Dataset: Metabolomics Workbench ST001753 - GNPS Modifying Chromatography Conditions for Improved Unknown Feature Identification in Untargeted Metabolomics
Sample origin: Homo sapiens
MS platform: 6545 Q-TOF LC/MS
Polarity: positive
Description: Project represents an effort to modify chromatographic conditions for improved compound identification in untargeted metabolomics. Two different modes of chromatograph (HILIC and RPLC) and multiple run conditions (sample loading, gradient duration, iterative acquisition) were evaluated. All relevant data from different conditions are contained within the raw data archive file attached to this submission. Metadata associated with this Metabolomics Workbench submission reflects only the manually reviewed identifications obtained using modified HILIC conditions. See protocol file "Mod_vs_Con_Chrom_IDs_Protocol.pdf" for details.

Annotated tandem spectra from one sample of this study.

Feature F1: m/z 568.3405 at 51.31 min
top, >70% at m/z 104.1072 [C5H14NO+]; 509.2635 [C25H43NaO7P+ (C3H9N lost)]; 568.3372 [C28H52NNaO7P+ (precursor)].
mid, 10-30% at m/z 86.0965 [C5H12N+].
low, <10% at m/z 105.1108; 146.9811 [C2H5NaO4P+]; 184.0722; 363.2883; 510.2664.
Interpretation: C28H52NNaO7P+; most likely C28H52NO7P as [M+Na]+. No structure assigned. Likely class: Glycerophospholipids. Estimated probability 0.94.

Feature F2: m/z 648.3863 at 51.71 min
top, >70% at m/z 648.3838 [C30H60NNaO10P+ (precursor)].
high, 30-70% at m/z 589.3090.
mid, 10-30% at m/z 184.0725; 465.3168 [C25H46NaO6+].
low, <10% at m/z 86.0964 [C5H12N+]; 104.1052; 146.9819 [C2H5NaO4P+]; 333.0619; 433.2920; 466.3213; 473.2746; 522.3531; 557.2871; 590.3136; 616.3577; 617.2746; 617.3561.
Interpretation: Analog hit: PC 21:1;O2 | [M+Na]+ | delta +16.0313 | +CH4. Ion C30H60NNaO10P+, neutral C30H60NO10P. The scaffold is a hypothesis.

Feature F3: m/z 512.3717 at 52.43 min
top, >70% at m/z 104.1069 [C5H14NO+]; 258.1090 [C8H21NO6P+]; 480.3437 [C24H51NO6P+ (CH4O lost)].
low, <10% at m/z 86.0959 [C5H12N+]; 105.1091; 124.9997; 166.0613; 181.0261; 184.0727 [C5H15NO4P+]; 185.0750; 240.0992; 259.1102; 340.2904; 481.3480.
Interpretation: C25H55NO7P+; most likely C25H54NO7P as [M+H]+. No structure assigned. Likely class: Glycerophospholipids. Estimated probability 0.99.
Possible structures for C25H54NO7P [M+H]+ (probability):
  1-O-(2-methoxyhexadecyl)-glycerol-3-phosphocholine, CCCCCCCCCCCCCCC(COCC(O)COP(=O)([O-])OCC[N+](C)(C)C)OC: 23%
  CCCCCCCCCCCCCCCC(OC)OCC(O)COP(=O)([O-])OCC[N+](C)(C)C (in silico): 13%
  other: 64%

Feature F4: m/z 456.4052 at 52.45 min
top, >70% at m/z 456.4040 [C27H54NO4+ (precursor)].
high, 30-70% at m/z 85.0285 [C4H5O2+].
mid, 10-30% at m/z 60.0810 [C3H10N+].
low, <10% at m/z 57.0695; 71.0856; 97.1016; 144.1012; 295.2990; 375.3242; 397.3305 [C24H45O4+ (C3H9N lost)]; 398.3309.
Interpretation: [M+H]+ of CAR 20:0, C27H53NO4 (rule-based lipid annotation).

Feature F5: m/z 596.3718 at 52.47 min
top, >70% at m/z 104.1072 [C5H14NO+]; 596.3682 [C32H55NO7P+ (precursor)].
high, 30-70% at m/z 184.0722 [C5H15NO4P+].
mid, 10-30% at m/z 537.2853; 578.3615 [C32H53NO6P+ (H2O lost)].
low, <10% at m/z 56.0489; 86.0967 [C5H12N+]; 95.0890; 105.1096; 125.0007; 125.0945; 137.1337; 185.0766; 207.9959; 258.1047; 536.2812; 550.2579; 579.3607.
Interpretation: lysophosphatidylcholine; LPC 24:6; C32H54NO7P; [M+H]+.

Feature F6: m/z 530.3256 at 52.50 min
top, >70% at m/z 44.0501 [C2H6N+].
high, 30-70% at m/z 389.3045 [C25H41O3+].
mid, 10-30% at m/z 62.0604 [C2H8NO+].
low, <10% at m/z 67.0539; 81.0696; 104.1068; 121.1004; 131.0860; 135.1159; 155.0101; 173.0202; 216.0636; 297.2588; 315.2668 [C22H35O+]; 358.3100 [C24H40NO+]; 390.3067; 512.3132 [C27H47NO6P+ (H2O lost)]; 530.3226 [C27H49NO7P+ (precursor)].
Interpretation: lysophosphatidylethanolamine; LPE 22:4; C27H48NO7P; [M+H]+.

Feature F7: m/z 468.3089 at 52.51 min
top, >70% at m/z 44.0500 [C2H6N+]; 327.2884 [C20H39O3+].
mid, 10-30% at m/z 62.0603 [C2H8NO+].
low, <10% at m/z 57.0703; 85.0276; 95.0859; 97.1000; 100.0755; 155.0099; 184.0713; 296.2933 [C19H38NO+]; 328.2908; 357.2751; 407.2495; 415.3202; 432.3514; 450.2984; 450.3563.
Interpretation: lysophosphatidylethanolamine; LPE 17:0; C22H46NO7P; [M+H]+.

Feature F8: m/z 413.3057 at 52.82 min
top, >70% at m/z 413.3039 [C27H41O3+ (precursor)].
high, 30-70% at m/z 277.2150 [C18H29O2+].
mid, 10-30% at m/z 367.2979; 395.2925 [C27H39O2+ (H2O lost)].
low, <10% at m/z 81.0699; 95.0857 [C7H11+]; 97.0646 [C6H9O+]; 97.1012; 109.1008; 121.1007 [C9H13+]; 135.1164 [C10H15+]; 149.0953 [C10H13O+]; 149.1317 [C11H17+]; 161.0956 [C11H13O+]; 163.1116 [C11H15O+]; 173.0948 [C12H13O+]; 175.1107 [C12H15O+]; 269.1888.
Interpretation: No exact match. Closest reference: a known compound, CC(CCC(=O)O)C1CCC2C3=CC=C4CC(=O)CCC4(C)C3CCC21C ([M+H]+ 371.2581), shifted by +42.0470 (+C3H6). Likely C27H40O3, observed as [M+H]+. The scaffold is a hypothesis.

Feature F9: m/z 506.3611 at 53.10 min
top, >70% at m/z 506.3600 [C26H53NO6P+ (precursor)].
high, 30-70% at m/z 104.1070 [C5H14NO+].
low, <10% at m/z 60.0812 [C3H10N+]; 86.0964 [C5H12N+]; 105.1103; 124.9997 [C2H6O4P+]; 166.0619 [C5H13NO3P+]; 181.0253 [C5H10O5P+]; 184.0726 [C5H15NO4P+]; 240.0987 [C8H19NO5P+]; 339.2481.
Interpretation: Lipid LPC O-18:2 (C26H52NO6P, [M+H]+); chains and positions are not fixed. Estimated probability 0.92.

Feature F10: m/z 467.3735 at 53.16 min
top, >70% at m/z 403.3560 [C27H47O2+ (CH2O2 + H2O lost)].
high, 30-70% at m/z 431.3508 [C28H47O3+ (2 H2O lost)].
mid, 10-30% at m/z 81.0703 [C6H9+]; 95.0851 [C7H11+]; 259.2045; 277.2144 [C18H29O2+]; 291.2317 [C19H31O2+]; 404.3576; 413.3374; 449.3601 [C28H49O4+ (H2O lost)].
low, <10% at m/z 57.0702 [C4H9+]; 67.0548 [C5H7+]; 71.0848 [C5H11+]; 83.0862 [C6H11+]; 93.0700 [C7H9+]; 133.1008 [C10H13+]; 279.2277; 405.3326.
Interpretation: C28H51O5+; most likely C28H50O5 as [M+H]+. No structure assigned. Estimated probability 0.82.

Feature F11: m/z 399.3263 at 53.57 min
top, >70% at m/z 399.3249 [C27H43O2+ (precursor)].
mid, 10-30% at m/z 81.0697 [C6H9+]; 95.0850 [C7H11+]; 135.1158 [C10H15+]; 161.1317 [C12H17+]; 163.1460; 263.2355 [C18H31O+].
low, <10% at m/z 109.1013 [C8H13+]; 121.1002 [C9H13+]; 123.1164 [C9H15+]; 133.1007 [C10H13+]; 147.1160 [C11H15+]; 149.1315 [C11H17+]; 175.1473 [C13H19+]; 249.1823; 289.2146 [C19H29O2+]; 317.2462 [C21H33O2+ (C6H10 lost)]; 381.3142 [C27H41O+ (H2O lost)].
Interpretation: C27H43O2+; most likely C27H46O4 as [M+H-2H2O]+. No structure assigned. Likely class: Steroids and steroid derivatives. Estimated probability 0.73.
Possible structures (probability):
  3beta,7beta-Dihydroxy-5beta-cholestan-26-oic acid, CC(CCCC(C)C1CCC2C3C(O)CC4CC(O)CCC4(C)C3CCC12C)C(=O)O as [M+H-2H2O]+: 21%
  3-hydroxy-5-cholestenoic acid, CC(CCCC(C)C1CCC2C3CC=C4CC(O)CCC4(C)C3CCC12C)C(=O)O as [M+H-H2O]+: 20%
  other: 59%

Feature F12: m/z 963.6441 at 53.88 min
top, >70% at m/z 482.3230 [C23H49NO7P+].
mid, 10-30% at m/z 62.0599 [C2H8NO+]; 465.3137; 483.3271.
low, <10% at m/z 62.0845; 341.3099; 421.2674 [C23H37N2O5+]; 464.3119 [C23H47NO6P+]; 479.1460; 482.4035; 482.6922; 482.8931; 947.4357.
Interpretation: Ion formula C46H97N2O14P2+; adduct and structure open. Likely class: Glycerophospholipids. Estimated probability 0.95.

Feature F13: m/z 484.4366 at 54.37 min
top, >70% at m/z 484.4351 [C29H58NO4+ (precursor)].
high, 30-70% at m/z 85.0283 [C4H5O2+].
mid, 10-30% at m/z 403.3552 [C27H47O2+ (C2H11NO2 lost)].
low, <10% at m/z 43.0546; 57.0699 [C4H9+]; 60.0811 [C3H10N+]; 85.1018 [C6H13+]; 184.0742; 261.1463; 262.1512; 277.2487; 291.2670; 404.3592; 405.3720; 413.3443; 425.3608 [C26H49O4+ (C3H9N lost)]; 431.3498; 449.3611.
Interpretation: Lipid: CAR 22:0 (C29H57NO4, [M+H]+).

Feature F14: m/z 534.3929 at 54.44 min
top, >70% at m/z 104.1069 [C5H14NO+]; 534.3904 [C28H57NO6P+ (precursor)].
high, 30-70% at m/z 339.2492.
low, <10% at m/z 60.0809; 86.0965; 105.1104; 124.9994; 184.0724 [C5H15NO4P+]; 219.1347; 516.3729.
Interpretation: Ion formula C28H57NO6P+; adduct and structure open. Likely class: Glycerophospholipids. Estimated probability 0.99.

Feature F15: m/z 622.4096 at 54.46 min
top, >70% at m/z 184.0724 [C5H15NO4P+].
high, 30-70% at m/z 622.4067 [C31H61NO9P+ (precursor)].
low, <10% at m/z 104.1060; 124.9988; 185.0766; 283.0167; 443.2514.
Interpretation: Ion formula C31H61NO9P+; adduct and structure open. Likely class: Glycerophospholipids. Estimated probability 0.97.

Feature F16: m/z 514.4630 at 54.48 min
top, >70% at m/z 86.0964 [C5H12N+].
high, 30-70% at m/z 165.0904 [C10H13O2+].
mid, 10-30% at m/z 514.4606 [C34H60NO2+ (precursor)].
low, <10% at m/z 87.0995; 166.0930; 205.1208; 429.3713.
Interpretation: Ion formula C34H60NO2+; adduct and structure open. Estimated probability 0.99.

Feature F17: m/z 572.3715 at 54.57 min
top, >70% at m/z 104.1072 [C5H14NO+]; 513.2957 [C25H47NaO7P+ (C3H9N lost)]; 572.3695 [C28H56NNaO7P+ (precursor)].
low, <10% at m/z 86.0964 [C5H12N+]; 105.1102; 146.9814; 367.3197; 514.2984.
Interpretation: C28H56NNaO7P+; most likely C28H56NO7P as [M+Na]+. No structure assigned. Likely class: Glycerophospholipids. Estimated probability 0.98.

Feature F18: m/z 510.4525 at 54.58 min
top, >70% at m/z 510.4514 [C31H60NO4+ (precursor)].
mid, 10-30% at m/z 85.0282 [C4H5O2+].
low, <10% at m/z 57.0703; 60.0811 [C3H10N+]; 71.0851; 81.0699; 83.0855; 85.1017; 95.0852; 104.1065 [C5H14NO+]; 144.1017 [C7H14NO2+]; 184.0729 [C9H12O4+•]; 255.1585; 283.1906; 297.2043; 311.2221; 349.3447; 451.3758 [C28H51O4+ (C3H9N lost)].
Interpretation: CAR 24:1, C31H59NO4, [M+H]+; acylcarnitine by its class-specific fragments.

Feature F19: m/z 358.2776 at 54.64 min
top, >70% at m/z 358.2763 [C20H40NO2S+ (precursor)].
high, 30-70% at m/z 254.2830 [C17H36N+]; 312.2712 [C19H38NS+ (CH2O2 lost)].
mid, 10-30% at m/z 69.0698 [C5H9+]; 76.0217 [C2H6NS+]; 81.0698 [C6H9+]; 83.0857 [C6H11+]; 87.0258 [C4H7S+]; 95.0853 [C7H11+]; 97.1008 [C7H13+]; 109.1008 [C8H13+]; 269.2287 [C17H33S+ (C3H7NO2 lost)]; 341.2500 [C20H37O2S+ (NH3 lost)].
low, <10% at m/z 55.0540 [C4H7+]; 57.0701 [C4H9+]; 58.9951 [C2H3S+]; 67.0547 [C5H7+]; 71.0853 [C5H11+].
Interpretation: C20H40NO2S+; most likely C20H39NO2S as [M+H]+. No structure assigned. Likely class: Carboxylic acids and derivatives. Estimated probability 0.92.
Possible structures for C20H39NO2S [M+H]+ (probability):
  CCCCCCCCCCCCCCCCC1NC(C(=O)O)CS1 (in silico): 23%
  other: 77%

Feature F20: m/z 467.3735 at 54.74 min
top, >70% at m/z 413.3409 [C28H45O2+ (3 H2O lost)]; 431.3492 [C28H47O3+ (2 H2O lost)].
high, 30-70% at m/z 57.0705 [C4H9+]; 67.0549 [C5H7+]; 69.0702 [C5H9+]; 81.0696 [C6H9+]; 83.0857 [C6H11+]; 95.0859 [C7H11+]; 97.1006 [C7H13+]; 109.1016 [C8H13+]; 123.1171 [C9H15+]; 291.2321 [C19H31O2+]; 389.3422 [C26H45O2+ (C2H6O3 lost)]; 403.3548 [C27H47O2+ (CH2O2 + H2O lost)]; 449.3610 [C28H49O4+ (H2O lost)].
mid, 10-30% at m/z 85.0290 [C4H5O2+]; 111.1165 [C8H15+]; 263.2368 [C18H31O+].
Interpretation: Ion formula C28H51O5+; adduct and structure open. Estimated probability 0.97.
